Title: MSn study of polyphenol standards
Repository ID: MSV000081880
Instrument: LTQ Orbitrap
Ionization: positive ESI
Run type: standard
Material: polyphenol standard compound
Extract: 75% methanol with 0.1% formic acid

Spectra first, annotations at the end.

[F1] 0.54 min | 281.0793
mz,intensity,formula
237.0909,999,C16H13O2+
281.0806,320,precursor
121.0281,214,C7H5O2+
238.0942,172,
178.0774,169,
234.9013,72,
223.0938,60,
181.1009,51,C14H13+
115.0539,49,C9H7+
265.0195,44,
166.0773,43,
193.0833,33,
161.0595,30,
165.0695,28,
[F2] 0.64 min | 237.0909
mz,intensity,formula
178.0774,999,
237.0909,836,precursor
181.1008,242,C14H13+
115.0539,228,C9H7+
166.0773,143,
179.0805,124,
191.0853,105,C15H11+
165.0692,94,C13H9+
121.0281,85,C7H5O2+
198.8980,60,
103.0544,49,C8H7+
166.1498,44,
229.9735,43,
144.8539,41,
[F3] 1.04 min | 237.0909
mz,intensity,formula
178.0775,999,
237.0910,885,precursor
181.1009,282,C14H13+
115.0540,232,C9H7+
166.0774,172,
179.0805,132,
121.0281,109,C7H5O2+
198.8961,90,
165.0692,89,C13H9+
191.0855,80,C15H11+
194.0715,56,
103.0540,51,C8H7+
106.0486,46,
209.0613,45,C14H9O2+
[F4] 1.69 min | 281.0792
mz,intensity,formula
237.0908,999,C16H13O2+
281.0805,329,precursor
121.0280,218,C7H5O2+
178.0772,174,
238.0941,164,
223.0938,75,
234.9011,72,
181.1008,50,C14H13+
115.0538,49,C9H7+
166.0772,45,
265.0194,45,
193.0831,42,
263.1250,31,
165.0695,28,

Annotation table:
F1 (281.0793): C17H13O4+; most likely C17H12O4 as [M+H]+. No structure assigned.
Chance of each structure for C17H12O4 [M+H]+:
3-Methylflavone-8-carboxylic acid, Cc1c(-c2ccccc2)oc2c(C(=O)O)cccc2c1=O 0.26
2-(4-methylphenyl)-4-oxochromene-6-carboxylic acid, Cc1ccc(-c2cc(=O)c3cc(C(=O)O)ccc3o2)cc1 0.05
not listed 0.69
F2 (237.0909): C16H13O2+; most likely C16H12O2 as [M+H]+. No structure assigned. Class: Neoflavonoids.
Chance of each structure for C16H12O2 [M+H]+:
4-(2-methylphenyl)chromen-2-one, Cc1ccccc1-c1cc(=O)oc2ccccc12 0.07
4-(4-methylphenyl)chromen-2-one, Cc1ccc(-c2cc(=O)oc3ccccc23)cc1 0.03
4-(3-methylphenyl)chromen-2-one, Cc1cccc(-c2cc(=O)oc3ccccc23)c1 0.03
not listed 0.87
F3 (237.0909): C16H13O2+; most likely C16H12O2 as [M+H]+. No structure assigned.
Chance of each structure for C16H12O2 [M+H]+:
4-(2-methylphenyl)chromen-2-one, Cc1ccccc1-c1cc(=O)oc2ccccc12 0.08
4-(4-methylphenyl)chromen-2-one, Cc1ccc(-c2cc(=O)oc3ccccc23)cc1 0.03
4-(3-methylphenyl)chromen-2-one, Cc1cccc(-c2cc(=O)oc3ccccc23)c1 0.03
not listed 0.86
F4 (281.0792): C17H13O4+; most likely C17H12O4 as [M+H]+. No structure assigned.
Chance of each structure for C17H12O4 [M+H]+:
3-Methylflavone-8-carboxylic acid, Cc1c(-c2ccccc2)oc2c(C(=O)O)cccc2c1=O 0.26
2-(4-methylphenyl)-4-oxochromene-6-carboxylic acid, Cc1ccc(-c2cc(=O)c3cc(C(=O)O)ccc3o2)cc1 0.05
not listed 0.69
